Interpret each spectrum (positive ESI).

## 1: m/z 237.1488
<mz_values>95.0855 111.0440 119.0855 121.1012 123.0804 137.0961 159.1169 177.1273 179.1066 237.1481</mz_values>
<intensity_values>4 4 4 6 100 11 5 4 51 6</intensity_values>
<ann>"" "" "C9H11+" "" "" "C9H13O+" "C12H15+ (loss of C2H6O3)" "C12H17O+ (loss of C2H4O2)" "C11H15O2+ (loss of C3H6O)" "precursor"</ann>
-> The ion is C14H21O3+. Estimated probability 1.00. tR 8.5 min.

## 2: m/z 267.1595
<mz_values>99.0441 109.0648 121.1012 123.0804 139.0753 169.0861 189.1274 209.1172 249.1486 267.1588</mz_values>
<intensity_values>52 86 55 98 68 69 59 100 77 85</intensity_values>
<ann>"C5H7O2+" "C7H9O+" "" "" "C8H11O2+" "C9H13O3+ (loss of C6H10O)" "C13H17O+ (loss of C2H6O3)" "C12H17O3+ (loss of C3H6O)" "C15H21O3+ (loss of H2O)" "precursor"</ann>
-> The ion is C15H23O4+. Estimated probability 1.00. tR 8.6 min.

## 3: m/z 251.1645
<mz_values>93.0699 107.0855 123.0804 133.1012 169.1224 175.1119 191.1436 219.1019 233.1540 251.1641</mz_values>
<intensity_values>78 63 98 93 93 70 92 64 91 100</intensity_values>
<ann>"C7H9+" "C8H11+" "" "" "C10H17O2+ (loss of C5H6O)" "C12H15O+ (loss of C3H8O2)" "C13H19O+ (loss of C2H4O2)" "" "C15H21O2+ (loss of H2O)" "precursor"</ann>
-> The ion is C15H23O3+. Estimated probability 1.00. tR 8.7 min.

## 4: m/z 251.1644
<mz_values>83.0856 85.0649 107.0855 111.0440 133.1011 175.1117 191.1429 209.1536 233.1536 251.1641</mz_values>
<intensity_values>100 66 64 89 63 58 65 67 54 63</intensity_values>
<ann>"C6H11+" "C5H9O+" "C8H11+" "C6H7O2+" "" "C12H15O+ (loss of C3H8O2)" "C13H19O+ (loss of C2H4O2)" "C13H21O2+ (loss of C2H2O)" "C15H21O2+ (loss of H2O)" "precursor"</ann>
-> Likely formula C15H22O3 ([M+H]+, ion C15H23O3+). Estimated probability 0.80. tR 8.5 min.

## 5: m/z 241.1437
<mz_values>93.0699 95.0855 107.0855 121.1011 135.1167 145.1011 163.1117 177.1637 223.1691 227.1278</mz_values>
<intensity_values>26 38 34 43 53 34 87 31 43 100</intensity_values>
<ann>"C7H9+" "C7H11+" "C8H11+" "" "C10H15+" "C11H13+ (loss of C2H8O4)" "C11H15O+ (loss of C2H6O3)" "" "" "C12H19O4+ (loss of CH2)"</ann>
-> Likely formula C13H20O4 ([M+H]+, ion C13H21O4+). Estimated probability 0.91. tR 8.6 min.

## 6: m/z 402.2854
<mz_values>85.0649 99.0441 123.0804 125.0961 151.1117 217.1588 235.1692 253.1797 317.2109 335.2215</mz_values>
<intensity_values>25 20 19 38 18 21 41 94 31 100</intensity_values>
<ann>"C5H9O+" "C5H7O2+" "" "" "C10H15O+" "C15H21O+" "" "C15H25O3+" "C20H29O3+ (loss of CH11NO3)" "C20H31O4+ (loss of CH9NO2)"</ann>
-> Likely formula C21H36O6 ([M+NH4]+, ion C21H40NO6+). Estimated probability 0.90. tR 8.5 min.

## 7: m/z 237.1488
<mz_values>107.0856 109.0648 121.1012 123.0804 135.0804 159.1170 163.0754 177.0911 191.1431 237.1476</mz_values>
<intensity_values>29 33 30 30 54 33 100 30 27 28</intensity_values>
<ann>"C8H11+" "C7H9O+" "" "" "" "C12H15+ (loss of C2H6O3)" "C10H11O2+ (loss of C4H10O)" "C11H13O2+ (loss of C3H8O)" "C13H19O+ (loss of CH2O2)" "precursor"</ann>
-> Likely formula C14H20O3 ([M+H]+, ion C14H21O3+). Estimated probability 0.84. tR 8.7 min.

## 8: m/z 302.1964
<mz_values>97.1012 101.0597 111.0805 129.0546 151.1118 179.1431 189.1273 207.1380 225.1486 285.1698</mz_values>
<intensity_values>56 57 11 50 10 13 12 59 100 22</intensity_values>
<ann>"C7H13+" "C5H9O2+" "C7H11O+" "C6H9O3+" "C10H15O+" "C12H19O+" "C13H17O+" "C13H19O2+ (loss of C2H9NO3)" "C13H21O3+ (loss of C2H7NO2)" "C15H25O5+ (loss of NH3)"</ann>
-> Likely formula C15H24O5 ([M+NH4]+, ion C15H28NO5+). Estimated probability 0.99. tR 8.6 min.

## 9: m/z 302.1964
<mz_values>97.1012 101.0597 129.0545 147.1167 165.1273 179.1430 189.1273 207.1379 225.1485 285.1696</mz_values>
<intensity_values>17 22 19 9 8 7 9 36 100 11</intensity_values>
<ann>"C7H13+" "C5H9O2+" "C6H9O3+" "C11H15+" "C11H17O+" "C12H19O+" "C13H17O+" "C13H19O2+ (loss of C2H9NO3)" "C13H21O3+ (loss of C2H7NO2)" "C15H25O5+ (loss of NH3)"</ann>
-> The ion is C15H28NO5+. Estimated probability 1.00. tR 8.4 min.

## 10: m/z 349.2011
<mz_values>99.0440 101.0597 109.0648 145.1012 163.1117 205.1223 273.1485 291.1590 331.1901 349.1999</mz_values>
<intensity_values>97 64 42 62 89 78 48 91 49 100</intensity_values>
<ann>"C5H7O2+" "C5H9O2+" "C7H9O+" "C11H13+" "C11H15O+" "C13H17O2+" "C17H21O3+ (loss of C3H8O2)" "C17H23O4+ (loss of C3H6O)" "C20H27O4+ (loss of H2O)" "precursor"</ann>
-> The ion is C20H29O5+. Estimated probability 0.99. tR 8.5 min.

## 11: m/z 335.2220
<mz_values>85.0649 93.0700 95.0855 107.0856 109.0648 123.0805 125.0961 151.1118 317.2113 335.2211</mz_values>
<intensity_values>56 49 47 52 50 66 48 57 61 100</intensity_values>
<ann>"C5H9O+" "C7H9+" "C7H11+" "C8H11+" "C7H9O+" "" "" "C10H15O+" "C20H29O3+ (loss of H2O)" "precursor"</ann>
-> The ion is C20H31O4+. Estimated probability 1.00. tR 8.7 min.

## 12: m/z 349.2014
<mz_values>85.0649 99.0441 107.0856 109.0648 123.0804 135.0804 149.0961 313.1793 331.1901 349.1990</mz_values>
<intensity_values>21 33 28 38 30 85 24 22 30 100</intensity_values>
<ann>"C5H9O+" "C5H7O2+" "C8H11+" "C7H9O+" "" "" "" "C20H25O3+ (loss of 2 H2O)" "C20H27O4+ (loss of H2O)" "precursor"</ann>
-> The ion is C20H29O5+. Estimated probability 0.99. tR 8.7 min.

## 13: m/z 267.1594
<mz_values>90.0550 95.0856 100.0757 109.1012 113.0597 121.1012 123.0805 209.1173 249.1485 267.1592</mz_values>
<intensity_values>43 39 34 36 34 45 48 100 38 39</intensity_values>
<ann>"" "C7H11+" "" "C8H13+" "C6H9O2+" "" "" "C12H17O3+ (loss of C3H6O)" "C15H21O3+ (loss of H2O)" "precursor"</ann>
-> The ion is C15H23O4+. Estimated probability 1.00. tR 8.8 min.
Candidates, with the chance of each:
- Dihydroartemisinin, CC1CCC2C(C)C(O)OC3OC4(C)CCC1C32OO4 as [M+H-H2O]+: 44%
- CC1CCC2C(C)C(O)OC3OCC4(C)CC1C32OO4 as [M+H-H2O]+: 12%
- COC1OC2OC3(C)CCC4CCCC(C1C)C42OO3 as [M+H-H2O]+: 9%
- CC1=COC2OC3(C)CCC4C(C)CCC1C24OO3 as [M+H]+: 8%
- COC1CC2CCC(C)C3CCC4(C)OOC23C(O1)O4 as [M+H-H2O]+: 5%
- none of these: 22%

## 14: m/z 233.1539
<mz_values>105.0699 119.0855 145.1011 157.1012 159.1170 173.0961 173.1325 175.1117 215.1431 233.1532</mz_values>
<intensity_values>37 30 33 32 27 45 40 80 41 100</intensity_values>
<ann>"C8H9+" "C9H11+" "C11H13+ (loss of C4H8O2)" "C12H13+ (loss of C3H8O2)" "C12H15+ (loss of C3H6O2)" "C12H13O+ (loss of C3H8O)" "C13H17+ (loss of C2H4O2)" "C12H15O+ (loss of C3H6O)" "C15H19O+ (loss of H2O)" "precursor"</ann>
-> The ion is C15H21O2+. Estimated probability 1.00. tR 8.4 min.

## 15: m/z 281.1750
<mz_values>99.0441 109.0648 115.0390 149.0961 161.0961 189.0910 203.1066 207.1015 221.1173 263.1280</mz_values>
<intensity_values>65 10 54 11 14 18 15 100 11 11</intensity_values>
<ann>"C5H7O2+" "C7H9O+" "C5H7O3+" "" "C11H13O+" "" "C13H15O2+ (loss of C3H10O2)" "C12H15O3+ (loss of C4H10O)" "C13H17O3+ (loss of C3H8O)" ""</ann>
-> The ion is C16H25O4+. Estimated probability 1.00. tR 8.5 min.

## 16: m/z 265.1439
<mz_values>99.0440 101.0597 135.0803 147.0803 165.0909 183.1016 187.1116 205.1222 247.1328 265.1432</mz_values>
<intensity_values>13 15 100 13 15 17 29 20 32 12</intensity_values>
<ann>"C5H7O2+" "C5H9O2+" "" "C10H11O+" "C10H13O2+" "C10H15O3+ (loss of C5H6O)" "C13H15O+ (loss of C2H6O3)" "C13H17O2+ (loss of C2H4O2)" "C15H19O3+ (loss of H2O)" "precursor"</ann>
-> The ion is C15H21O4+. Estimated probability 1.00. tR 8.7 min.

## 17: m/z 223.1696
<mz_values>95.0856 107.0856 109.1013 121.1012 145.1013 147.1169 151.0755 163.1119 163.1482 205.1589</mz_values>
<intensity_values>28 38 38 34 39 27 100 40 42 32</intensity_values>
<ann>"C7H11+" "C8H11+" "C8H13+" "" "C11H13+ (loss of C3H10O2)" "C11H15+ (loss of C3H8O2)" "C9H11O2+ (loss of C5H12)" "C11H15O+ (loss of C3H8O)" "C12H19+ (loss of C2H4O2)" "C14H21O+ (loss of H2O)"</ann>
-> Likely formula C14H22O2 ([M+H]+, ion C14H23O2+). Estimated probability 0.78. tR 8.4 min.

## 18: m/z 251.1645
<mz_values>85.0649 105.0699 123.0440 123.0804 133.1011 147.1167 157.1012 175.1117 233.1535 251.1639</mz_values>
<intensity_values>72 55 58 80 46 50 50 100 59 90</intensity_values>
<ann>"C5H9O+" "C8H9+" "C7H7O2+" "" "" "C11H15+" "C12H13+ (loss of C3H10O3)" "C12H15O+ (loss of C3H8O2)" "C15H21O2+ (loss of H2O)" "precursor"</ann>
-> Likely formula C15H22O3 ([M+H]+, ion C15H23O3+). Estimated probability 0.80. tR 8.4 min.

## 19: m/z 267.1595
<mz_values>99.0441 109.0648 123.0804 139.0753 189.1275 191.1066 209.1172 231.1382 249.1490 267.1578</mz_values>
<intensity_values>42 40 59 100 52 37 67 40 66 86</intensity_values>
<ann>"C5H7O2+" "C7H9O+" "" "C8H11O2+" "C13H17O+ (loss of C2H6O3)" "C12H15O2+ (loss of C3H8O2)" "C12H17O3+ (loss of C3H6O)" "C15H19O2+ (loss of 2 H2O)" "C15H21O3+ (loss of H2O)" "precursor"</ann>
-> The ion is C15H23O4+. Estimated probability 1.00. tR 8.4 min.

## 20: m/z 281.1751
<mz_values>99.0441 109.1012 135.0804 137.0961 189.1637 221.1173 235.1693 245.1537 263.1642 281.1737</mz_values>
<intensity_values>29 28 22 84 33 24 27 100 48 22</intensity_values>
<ann>"C5H7O2+" "C8H13+" "" "C9H13O+" "C14H21+ (loss of C2H4O4)" "C13H17O3+ (loss of C3H8O)" "C15H23O2+ (loss of CH2O2)" "C16H21O2+ (loss of 2 H2O)" "C16H23O3+ (loss of H2O)" "precursor"</ann>
-> The ion is C16H25O4+. Estimated probability 1.00. tR 8.4 min.

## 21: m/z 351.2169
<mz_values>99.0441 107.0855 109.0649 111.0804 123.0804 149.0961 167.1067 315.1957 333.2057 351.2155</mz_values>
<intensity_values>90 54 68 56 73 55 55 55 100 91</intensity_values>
<ann>"C5H7O2+" "C8H11+" "C7H9O+" "C7H11O+" "" "" "C10H15O2+" "C20H27O3+ (loss of 2 H2O)" "C20H29O4+ (loss of H2O)" "precursor"</ann>
-> The ion is C20H31O5+. Estimated probability 1.00. tR 8.7 min.

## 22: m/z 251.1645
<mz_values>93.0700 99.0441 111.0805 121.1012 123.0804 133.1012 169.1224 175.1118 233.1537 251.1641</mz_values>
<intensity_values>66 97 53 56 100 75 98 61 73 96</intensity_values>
<ann>"C7H9+" "C5H7O2+" "C7H11O+" "" "" "" "C10H17O2+ (loss of C5H6O)" "C12H15O+ (loss of C3H8O2)" "C15H21O2+ (loss of H2O)" "precursor"</ann>
-> The ion is C15H23O3+. Estimated probability 1.00. tR 8.6 min.

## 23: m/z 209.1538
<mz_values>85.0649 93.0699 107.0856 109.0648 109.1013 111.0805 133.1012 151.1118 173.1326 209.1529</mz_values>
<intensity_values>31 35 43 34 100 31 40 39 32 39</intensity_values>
<ann>"C5H9O+" "C7H9+" "C8H11+" "C7H9O+" "C8H13+" "C7H11O+ (loss of C6H10O)" "" "C10H15O+ (loss of C3H6O)" "C13H17+ (loss of 2 H2O)" "precursor"</ann>
-> The ion is C13H21O2+. Estimated probability 1.00. tR 8.7 min.

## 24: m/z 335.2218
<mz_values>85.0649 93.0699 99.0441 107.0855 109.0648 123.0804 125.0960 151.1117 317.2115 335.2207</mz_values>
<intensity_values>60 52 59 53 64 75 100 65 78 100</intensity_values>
<ann>"C5H9O+" "C7H9+" "C5H7O2+" "C8H11+" "C7H9O+" "" "" "C10H15O+" "C20H29O3+ (loss of H2O)" "precursor"</ann>
-> The ion is C20H31O4+. Estimated probability 1.00. tR 8.6 min.

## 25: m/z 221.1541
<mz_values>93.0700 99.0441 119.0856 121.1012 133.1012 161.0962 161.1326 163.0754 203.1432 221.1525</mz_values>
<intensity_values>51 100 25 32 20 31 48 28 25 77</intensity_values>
<ann>"C7H9+" "C5H7O2+" "C9H11+" "" "" "C11H13O+ (loss of C3H8O)" "C12H17+ (loss of C2H4O2)" "C10H11O2+ (loss of C4H10)" "C14H19O+ (loss of H2O)" "precursor"</ann>
-> The ion is C14H21O2+. Estimated probability 1.00. tR 8.7 min.

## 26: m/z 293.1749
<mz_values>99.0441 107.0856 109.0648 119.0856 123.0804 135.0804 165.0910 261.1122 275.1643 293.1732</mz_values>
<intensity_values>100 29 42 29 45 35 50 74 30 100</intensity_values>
<ann>"C5H7O2+" "C8H11+" "C7H9O+" "C9H11+" "" "" "C10H13O2+" "" "C17H23O3+ (loss of H2O)" "precursor"</ann>
-> The ion is C17H25O4+. Estimated probability 1.00. tR 8.5 min.

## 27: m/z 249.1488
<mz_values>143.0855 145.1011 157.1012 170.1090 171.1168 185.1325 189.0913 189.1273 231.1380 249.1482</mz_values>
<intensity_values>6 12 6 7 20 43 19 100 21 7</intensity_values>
<ann>"C11H11+" "C11H13+" "C12H13+ (loss of C3H8O3)" "" "C13H15+ (loss of C2H6O3)" "C14H17+ (loss of CH2O2 + H2O)" "C12H13O2+ (loss of C3H8O)" "C13H17O+ (loss of C2H4O2)" "C15H19O2+ (loss of H2O)" "precursor"</ann>
-> The ion is C15H21O3+. Estimated probability 1.00. tR 8.7 min.

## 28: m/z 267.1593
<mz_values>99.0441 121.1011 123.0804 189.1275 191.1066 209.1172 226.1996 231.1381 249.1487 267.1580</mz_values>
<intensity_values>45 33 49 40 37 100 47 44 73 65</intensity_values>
<ann>"C5H7O2+" "" "" "C13H17O+ (loss of C2H6O3)" "C12H15O2+ (loss of C3H8O2)" "C12H17O3+ (loss of C3H6O)" "" "C15H19O2+ (loss of 2 H2O)" "C15H21O3+ (loss of H2O)" "precursor"</ann>
-> The ion is C15H23O4+. Estimated probability 1.00. tR 8.5 min.

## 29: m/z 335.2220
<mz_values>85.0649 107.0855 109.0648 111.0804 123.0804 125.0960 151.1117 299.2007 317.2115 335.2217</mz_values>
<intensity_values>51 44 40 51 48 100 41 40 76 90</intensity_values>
<ann>"C5H9O+" "C8H11+" "C7H9O+" "C7H11O+" "" "" "C10H15O+" "C20H27O2+ (loss of 2 H2O)" "C20H29O3+ (loss of H2O)" "precursor"</ann>
-> The ion is C20H31O4+. Estimated probability 1.00. tR 8.5 min.

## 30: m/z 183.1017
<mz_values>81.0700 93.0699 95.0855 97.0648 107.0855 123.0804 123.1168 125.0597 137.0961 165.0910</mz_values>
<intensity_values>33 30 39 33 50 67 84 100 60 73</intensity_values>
<ann>"C6H9+" "C7H9+ (loss of C3H6O3)" "C7H11+ (loss of C3H4O3)" "C6H9O+ (loss of C4H6O2)" "C8H11+ (loss of C2H4O3)" "" "" "C7H9O2+ (loss of C3H6O)" "C9H13O+ (loss of CH2O2)" "C10H13O2+ (loss of H2O)"</ann>
-> The ion is C10H15O3+. Estimated probability 0.97. tR 8.7 min.

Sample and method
Source given for the study: environmental samples
MS platform: Q Exactive
Preparation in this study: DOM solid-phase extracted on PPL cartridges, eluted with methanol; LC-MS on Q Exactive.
This injection: material: seawater dissolved organic matter (PPL extract); setting: water depth 10 m; extract: PPL solid-phase extraction, methanol
Dataset: DOM - Patagonia Fjord
Keywords: DOM, non-targted metabolomics, Sea water, Patagonia
MassIVE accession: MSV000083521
